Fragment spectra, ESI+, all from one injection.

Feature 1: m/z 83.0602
83.0602 : 100; 56.0497 : 16 C3H6N+ (HCN lost); 55.0544 : 4; 74.0959 : 3; 56.0520 : 3; 59.0491 : 2; 81.0565 : 2; 63.9765 : 2
Call: Ion C4H7N2+, likely [M+H]+ of C4H6N2; structure open. Likely class: Azoles. Confidence 0.95. Retention 9.4 min.
Structure candidates for C4H6N2 [M+H]+, most likely first: Fomepizole, Cc1cn[nH]c1: 0.36; 4-methylimidazole, Cc1cnc[nH]1: 0.06; something else: 0.58

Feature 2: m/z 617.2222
167.0699 : 100 C9H11O3+; 179.0699 : 87 C10H11O3+; 181.0493 : 33 C9H9O4+; 195.0648 : 32 C10H11O4+; 221.0804 : 16 C12H13O4+; 177.0541 : 14 C10H9O3+; 137.0595 : 13 C8H9O2+; 207.0641 : 13 C11H11O4+; 225.0758 : 11 C11H13O5+; 147.0436 : 11 C9H7O2+; 183.0656 : 10 C9H11O4+; 155.0701 : 10 C8H11O3+; 161.0599 : 9 C10H9O2+; 203.0695 : 9 C12H11O3+; 153.0542 : 8 C8H9O3+; 149.0594 : 8 C9H9O2+; 165.0539 : 7 C9H9O3+; 208.0727 : 7; 197.0812 : 4 C10H13O4+; 271.0967 : 4 C16H15O4+; 151.0751 : 4 C9H11O2+
Call: Composition C31H37O13+; not identified further. Confidence 1.00. Retention 9.3 min.

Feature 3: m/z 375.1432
137.0597 : 100 C8H9O2+; 253.0858 : 70 C16H13O3+; 161.0597 : 66 C10H9O2+; 147.0440 : 48 C9H7O2+; 179.0702 : 43 C10H11O3+; 311.0914 : 34 C18H15O5+ (C2H8O2 lost); 175.0751 : 29 C11H11O2+; 270.0894 : 27 C16H14O4+•; 167.0703 : 23 C9H11O3+; 191.0701 : 22 C11H11O3+; 149.0598 : 20 C9H9O2+; 119.0489 : 20 C8H7O+; 285.1101 : 19; 73.0284 : 19 C3H5O2+; 325.1041 : 18; 273.1119 : 18 C16H17O4+; 207.0291 : 16 C10H7O5+; 283.0961 : 15 C17H15O4+ (C3H8O3 lost); 187.0758 : 12 C12H11O2+; 225.0914 : 12 C15H13O2+; 151.0387 : 11 C8H7O3+; 213.0914 : 10 C14H13O2+; 241.0855 : 10 C15H13O3+; 233.0811 : 10 C13H13O4+; 189.0909 : 6 C12H13O2+; 357.1327 : 5 C20H21O6+ (H2O lost); 55.0181 : 5 C3H3O+; 181.0502 : 5 C9H9O4+; 138.0634 : 5; 177.0551 : 5 C10H9O3+; 258.0905 : 5; 299.0920 : 4 C17H15O5+ (C3H8O2 lost); 151.0761 : 4 C9H11O2+; 254.0896 : 4
Call: Composition C20H23O7+; not identified further. Confidence 0.98. Retention 9.4 min.

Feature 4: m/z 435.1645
181.0491 : 100 C9H9O4+; 167.0699 : 77 C9H11O3+; 233.0803 : 58 C13H13O4+; 107.0490 : 14 C7H7O+; 187.0749 : 12 C12H11O2+; 221.0799 : 7 C12H13O4+; 201.0544 : 7 C12H9O3+; 205.0852 : 7 C12H13O3+; 182.0527 : 6; 161.0593 : 6 C10H9O2+; 181.0832 : 6; 145.0644 : 5 C10H9O+; 189.0902 : 5 C12H13O2+; 173.0591 : 5 C11H9O2+; 234.0842 : 4; 191.1068 : 4 C12H15O2+
Call: Ion C22H27O9+, likely [M+H]+ of C22H26O9; structure open. Likely class: Furanoid lignans. Confidence 0.97. Retention 9.3 min.
Structure candidates for C22H26O9 [M+H]+, most likely first: Ciwujiatone, COc1cc(C(=O)C2COC(c3cc(OC)c(O)c(OC)c3)C2CO)cc(OC)c1O: 0.45; COc1cc(C2OCC3C2COC3(O)c2cc(OC)c(O)c(OC)c2)cc(OC)c1O (in silico): 0.03; something else: 0.52

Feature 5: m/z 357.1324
137.0595 : 100 C8H9O2+; 161.0958 : 81 C11H13O+; 249.1844 : 66; 203.0698 : 39 C12H11O3+; 177.0907 : 30 C11H13O2+; 175.0751 : 24 C11H11O2+; 176.1190 : 24 C12H16O+•; 177.0546 : 22 C10H9O3+; 250.1888 : 20; 277.0859 : 19 C18H13O3+ (C2H8O3 lost); 161.0597 : 18 C10H9O2+; 118.0773 : 16 C9H10+•; 162.0672 : 15 C10H10O2+•; 215.0699 : 11 C13H11O3+; 307.0959 : 9 C19H15O4+ (CH6O2 lost); 279.1004 : 9 C18H15O3+ (C2H6O3 lost); 149.0596 : 9 C9H9O2+; 147.0439 : 9 C9H7O2+; 187.0756 : 9 C12H11O2+; 162.0996 : 9; 121.0649 : 9 C8H9O+; 119.0491 : 6 C8H7O+; 267.1010 : 5 C17H15O3+ (C3H6O3 lost); 151.0389 : 5 C8H7O3+; 309.1131 : 5 C19H17O4+ (CH4O2 lost); 235.0761 : 5; 249.0902 : 5 C17H13O2+; 295.0963 : 5 C18H15O4+ (C2H6O2 lost); 75.0260 : 5; 91.0541 : 5 C7H7+; 188.0461 : 5; 325.1067 : 5 C19H17O5+ (CH4O lost); 133.0644 : 4 C9H9O+; 150.0675 : 4; 247.0764 : 4; 191.0699 : 4 C11H11O3+
Call: Composition C20H21O6+; not identified further. Confidence 0.94. Retention 9.3 min.
Structure candidates, most likely first: Pluviatilol, COc1cc(C2OCC3C(c4ccc5c(c4)OCO5)OCC23)ccc1O as [M+H]+: 0.08; 6-hydroxypinoresinol, COc1cc(C2OCC3C2COC3(O)c2ccc(O)c(OC)c2)ccc1O as [M+H-H2O]+: 0.04; Balanophonin, COc1cc(C2Oc3c(OC)cc(C=CC=O)cc3C2CO)ccc1O as [M+H]+: 0.04; something else: 0.84

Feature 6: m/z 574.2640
137.0596 : 100 C8H9O2+; 397.1640 : 55 C23H25O6+; 189.0908 : 54 C12H13O2+; 207.1015 : 47 C12H15O3+; 273.1118 : 40 C16H17O4+; 161.0594 : 40 C10H9O2+; 297.1116 : 27 C18H17O4+; 163.0752 : 24 C10H11O2+; 243.1016 : 24 C15H15O3+; 151.0753 : 22 C9H11O2+; 367.1552 : 19 C22H23O5+; 219.1012 : 18 C13H15O3+; 151.0387 : 17 C8H7O3+; 175.0751 : 15 C11H11O2+; 340.1303 : 13 C20H20O5+•; 277.0865 : 12 C18H13O3+; 289.0865 : 12 C19H13O3+; 181.0495 : 11 C9H9O4+; 265.0860 : 11 C17H13O3+; 217.0862 : 10 C13H13O3+; 379.1526 : 10 C23H23O5+; 204.0779 : 10; 213.0918 : 9; 309.1120 : 9 C19H17O4+; 149.0602 : 8 C9H9O2+; 321.1119 : 8 C20H17O4+; 253.0867 : 8 C16H13O3+; 354.1459 : 8; 311.1276 : 8 C19H19O4+; 147.0436 : 7 C9H7O2+; 322.1182 : 7; 349.1428 : 7 C22H21O4+; 195.1017 : 7 C11H15O3+; 179.0705 : 7 C10H11O3+; 119.0490 : 7 C8H7O+; 161.0956 : 7 C11H13O+
Call: Ion C30H40NO10+, likely [M+NH4]+ of C30H36O10; structure open. Confidence 0.97. Retention 9.4 min.
Structure candidates for C30H36O10 [M+NH4]+, most likely first: COc1cc(C(O)C(CO)Oc2ccc(C3Oc4c(OC)cc(CCCO)cc4C3CO)cc2OC)ccc1O: 0.19; something else: 0.81

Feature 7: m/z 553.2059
179.0700 : 100 C10H11O3+; 147.0439 : 24 C9H7O2+; 137.0596 : 23 C8H9O2+; 161.0594 : 20 C10H9O2+; 181.0495 : 15 C9H9O4+; 203.0699 : 13 C12H11O3+; 177.0547 : 11 C10H9O3+; 221.0800 : 10 C12H13O4+; 153.0542 : 8 C8H9O3+; 183.0649 : 7 C9H11O4+; 133.0283 : 6 C8H5O2+; 149.0598 : 6 C9H9O2+; 155.0704 : 6 C8H11O3+; 355.1179 : 5 C20H19O6+; 131.0493 : 5 C9H7O+; 162.0667 : 5; 151.0755 : 5 C9H11O2+; 175.0756 : 4 C11H11O2+; 133.0648 : 4 C9H9O+; 165.0549 : 4 C9H9O3+
Call: Composition C30H33O10+; not identified further. Confidence 0.98. Retention 9.4 min.

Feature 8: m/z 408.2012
181.0856 : 100 C10H13O3+; 189.0907 : 76 C12H13O2+; 167.0701 : 39 C9H11O3+; 285.1115 : 35; 163.0751 : 27 C10H11O2+; 317.1373 : 23 C18H21O5+ (C3H9NO2 lost); 181.0501 : 22 C9H9O4+; 315.1211 : 17 C18H19O5+ (C3H11NO2 lost); 161.0596 : 16 C10H9O2+; 207.1013 : 15 C12H15O3+; 257.1166 : 15 C16H17O3+; 137.0596 : 14 C8H9O2+; 208.0729 : 14 C11H12O4+•; 151.0752 : 14 C9H11O2+; 153.0542 : 11 C8H9O3+; 361.1636 : 10 C20H25O6+ (CH5NO lost); 311.1259 : 8; 191.0702 : 8 C11H11O3+; 175.0755 : 8 C11H11O2+; 283.1324 : 8 C18H19O3+; 343.1515 : 8; 207.0653 : 8 C11H11O4+; 155.0702 : 7 C8H11O3+; 179.0703 : 7 C10H11O3+; 157.0640 : 7 C11H9O+; 253.0855 : 7; 107.0492 : 7 C7H7O+; 180.0781 : 6; 121.0647 : 6 C8H9O+; 149.0596 : 6 C9H9O2+; 190.0943 : 5; 225.0910 : 5; 161.0962 : 5 C11H13O+; 177.0905 : 5 C11H13O2+; 219.1014 : 5 C13H15O3+; 165.0548 : 5 C9H9O3+
Call: Ion C21H30NO7+, likely [M+NH4]+ of C21H26O7; structure open. Confidence 0.96. Retention 9.4 min.

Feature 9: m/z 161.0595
133.0644 : 100 C9H9O+ (CO lost); 105.0697 : 86 C8H9+ (C2O2 lost); 118.0316 : 55; 92.0524 : 37; 75.0260 : 36; 161.0591 : 34 C10H9O2+ (precursor); 147.0438 : 22 C9H7O2+ (CH2 lost); 115.0541 : 16 C9H7+ (CH2O2 lost); 130.0412 : 15 C9H6O+•; 136.0423 : 6; 113.9633 : 6; 103.0543 : 6 C8H7+ (C2H2O2 lost)
Call: Composition C10H9O2+; not identified further. Confidence 1.00. Retention 9.3 min.

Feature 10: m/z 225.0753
207.0647 : 100 C11H11O4+ (H2O lost); 150.0267 : 76; 155.0697 : 69 C8H11O3+ (C3H2O2 lost); 141.9585 : 69; 71.0127 : 67 C3H3O2+; 113.9636 : 64; 73.0646 : 54 C4H9O+; 137.0594 : 51 C8H9O2+ (C3H4O3 lost); 123.0441 : 46 C7H7O2+; 95.0491 : 43 C6H7O+; 225.0744 : 42 C11H13O5+ (precursor); 149.0227 : 39 C8H5O3+ (C3H8O2 lost); 140.0467 : 35 C7H8O3+•; 165.0546 : 34 C9H9O3+ (C2H4O2 lost); 99.9690 : 33; 181.0491 : 33 C9H9O4+ (C2H4O lost); 167.0705 : 29 C9H11O3+ (C2H2O2 lost); 97.9688 : 28; 143.9590 : 28; 137.9643 : 27; 105.0334 : 22 C7H5O+; 153.0542 : 21 C8H9O3+ (C3H4O2 lost); 179.0706 : 20 C10H11O3+ (CH2O2 lost); 183.0654 : 13 C9H11O4+ (C2H2O lost); 117.9797 : 12; 193.0498 : 11 C10H9O4+ (CH4O lost); 175.0386 : 11 C10H7O3+ (CH6O2 lost); 151.0392 : 11 C8H7O3+ (C3H6O2 lost); 154.0623 : 10 C8H10O3+•; 151.0754 : 10 C9H11O2+ (C2H2O3 lost); 91.0542 : 10 C7H7+; 139.9883 : 10; 147.0442 : 9 C9H7O2+ (C2H6O3 lost); 151.0280 : 9; 165.0909 : 9; 207.1037 : 8
Call: Ion C11H13O5+, likely [M+H]+ of C11H12O5; structure open. Confidence 0.98. Retention 9.5 min.

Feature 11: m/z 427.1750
211.0959 : 100 C11H15O4+; 193.0854 : 82 C11H13O3+; 192.0777 : 50 C11H12O3+•; 191.0697 : 37 C11H11O3+; 177.0547 : 35 C10H9O3+; 155.0701 : 26 C8H11O3+; 149.0597 : 25 C9H9O2+; 209.0807 : 24 C11H13O4+; 167.0700 : 24 C9H11O3+; 181.0856 : 23 C10H13O3+; 179.0701 : 20 C10H11O3+; 183.0654 : 20 C9H11O4+; 194.0891 : 18; 212.0999 : 16; 180.0779 : 16 C10H12O3+•; 181.0496 : 15 C9H9O4+; 123.0441 : 14 C7H7O2+; 131.0492 : 7 C9H7O+; 151.0754 : 6 C9H11O2+; 137.0595 : 6 C8H9O2+; 153.0910 : 5 C9H13O2+; 93.0334 : 5 C6H5O+; 95.0490 : 5 C6H7O+; 147.0441 : 5 C9H7O2+; 161.0594 : 4 C10H9O2+; 121.0647 : 4 C8H9O+
Call: Tentative composition C24H27O7+. Confidence 0.63. Retention 9.3 min.

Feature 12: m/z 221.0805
149.0233 : 100 C8H5O3+ (C4H8O lost); 141.9587 : 12; 113.9637 : 9; 177.0545 : 9 C10H9O3+ (C2H4O lost); 208.0364 : 6; 137.9643 : 5
Call: Composition C12H13O4+; not identified further. Possibly formed in the source. Confidence 0.97. Retention 9.4 min.

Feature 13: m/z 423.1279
208.0727 : 100 C11H12O4+•; 181.0492 : 76 C9H9O4+; 197.0443 : 31 C9H9O5+; 180.0778 : 30 C10H12O3+•; 165.0545 : 26 C9H9O3+; 137.0597 : 20 C8H9O2+; 226.0832 : 20 C11H14O5+•; 207.0647 : 18 C11H11O4+; 153.0545 : 14 C8H9O3+; 193.0492 : 12 C10H9O4+; 155.0699 : 10 C8H11O3+; 167.0699 : 9 C9H11O3+; 209.0779 : 6; 123.0438 : 6 C7H7O2+; 179.0703 : 5 C10H11O3+; 105.0333 : 5 C7H5O+; 225.0761 : 5 C11H13O5+; 147.0439 : 5 C9H7O2+; 183.0655 : 5 C9H11O4+; 140.0466 : 5; 166.0620 : 4; 181.0841 : 4; 177.0543 : 4 C10H9O3+; 133.0642 : 4 C9H9O+; 151.0386 : 4 C8H7O3+; 151.0755 : 4 C9H11O2+
Call: Ion C20H23O10+, likely [M+H]+ of C20H22O10; structure open. Confidence 0.98. Retention 9.4 min.
Structure candidates for C20H22O10 [M+H]+, most likely first: COc1cc(C(=O)C(CO)Oc2c(OC)cc(C(=O)O)cc2OC)cc(OC)c1O: 0.47; something else: 0.53

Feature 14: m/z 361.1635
181.0855 : 100 C10H13O3+; 167.0700 : 75 C9H11O3+; 189.0907 : 68 C12H13O2+; 162.0672 : 58 C10H10O2+•; 161.0592 : 39 C10H9O2+; 137.0594 : 37 C8H9O2+; 285.1118 : 35 C17H17O4+ (C3H8O2 lost); 147.0438 : 35 C9H7O2+; 163.0750 : 30 C10H11O2+; 257.1166 : 28 C16H17O3+; 151.0752 : 26 C9H11O2+; 153.0544 : 23 C8H9O3+; 133.0644 : 23 C9H9O+; 253.0849 : 22; 225.0901 : 21 C15H13O2+; 119.0488 : 19 C8H7O+; 107.0490 : 18 C7H7O+; 121.0647 : 18 C8H9O+; 283.0963 : 18 C17H15O4+ (C3H10O2 lost); 157.0643 : 17 C11H9O+; 105.0695 : 16 C8H9+; 129.0696 : 14 C10H9+; 149.0595 : 14 C9H9O2+; 165.0907 : 12 C10H13O2+; 93.0696 : 12 C7H9+; 91.0539 : 12 C7H7+; 179.0697 : 11 C10H11O3+; 177.0904 : 10 C11H13O2+; 181.0495 : 10 C9H9O4+; 131.0489 : 9 C9H7O+; 315.1221 : 9 C18H19O5+ (C2H6O lost); 131.0851 : 9 C10H11+; 283.1325 : 9 C18H19O3+ (C2H6O3 lost); 174.0672 : 9; 175.0750 : 9 C11H11O2+; 197.0959 : 8 C14H13O+
Call: Composition C20H25O6+; not identified further. Confidence 1.00. Retention 9.4 min.

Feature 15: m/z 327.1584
137.0595 : 100 C8H9O2+; 98.9841 : 90; 163.0751 : 51 C10H11O2+; 75.0261 : 26; 133.0649 : 26 C9H9O+; 277.0847 : 16; 151.0391 : 14 C8H7O3+; 145.0647 : 14 C10H9O+; 151.0755 : 8 C9H11O2+; 131.0491 : 6 C9H7O+; 299.1268 : 6 C18H19O4+ (C2H4 lost); 249.0895 : 5; 135.0808 : 5 C9H11O+; 91.0542 : 5 C7H7+; 233.0374 : 5; 121.0650 : 4 C8H9O+; 174.9926 : 4; 175.0758 : 4 C11H11O2+; 295.0986 : 4
Call: Composition C20H23O4+; not identified further. Confidence 1.00. Retention 9.4 min.
Structure candidates, most likely first: Secoisolariciresinol, COc1cc(CC(CO)C(CO)Cc2ccc(O)c(OC)c2)ccc1O as [M+H-2H2O]+: 0.30; CC=Cc1cc(OC)c2c(c1)C(C)C(c1ccc(O)c(OC)c1)O2 as [M+H]+: 0.05; something else: 0.65

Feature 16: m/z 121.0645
121.0644 : 100 C8H9O+ (precursor); 93.0695 : 94 C7H9+ (CO lost); 91.0537 : 34 C7H7+ (CH2O lost); 92.0574 : 28; 105.0333 : 24 C7H5O+ (CH4 lost); 93.0569 : 19; 79.0534 : 18 C6H7+ (C2H2O lost); 112.1449 : 17
Call: Composition C8H9O+; not identified further. Possibly formed in the source. Confidence 1.00. Retention 9.3 min.

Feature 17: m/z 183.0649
95.0490 : 100 C6H7O+ (C3H4O3 lost); 113.9635 : 84; 123.0438 : 65 C7H7O2+ (C2H4O2 lost); 155.0700 : 38 C8H11O3+ (CO lost); 140.0465 : 31 C7H8O3+•; 141.9585 : 27; 165.0543 : 22 C9H9O3+ (H2O lost); 97.9687 : 22; 183.0651 : 17 C9H11O4+ (precursor); 77.0385 : 16 C6H5+; 98.9839 : 9; 72.9370 : 9; 72.0806 : 9; 127.9792 : 6; 56.9424 : 5; 141.0547 : 5 C7H9O3+ (C2H2O lost)
Call: Ion C9H11O4+, likely [M+H]+ of C9H10O4; structure open. Likely class: Phenols. Confidence 0.99. Retention 9.3 min.
Structure candidates for C9H10O4 [M+H]+, most likely first: Syringaldehyde, COc1cc(C=O)cc(OC)c1O: 0.38; something else: 0.62

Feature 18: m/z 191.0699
59.0493 : 100 C3H7O+; 149.0231 : 35 C8H5O3+ (C3H6 lost); 127.0225 : 28; 191.0697 : 24 C11H11O3+ (precursor); 118.0171 : 17; 57.0701 : 16; 101.0595 : 12; 73.0647 : 12; 163.0752 : 10 C10H11O2+ (CO lost); 105.9628 : 10; 131.0486 : 10 C9H7O+ (C2H4O2 lost); 136.0278 : 10; 103.0541 : 9 C8H7+ (C3H4O3 lost); 150.0264 : 8; 108.9043 : 7; 109.0122 : 6; 148.0517 : 5; 149.9532 : 4; 149.9309 : 4
Call: Composition C11H11O3+; not identified further. Confidence 0.97. Retention 9.4 min.

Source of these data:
Listed for the study as a whole: Aspergillaceae sp., Meruliaceae sp.
Instrument: Q Exactive Plus
Material: unwetted wood shavings
Extract: 50/50 methanol/water
Title: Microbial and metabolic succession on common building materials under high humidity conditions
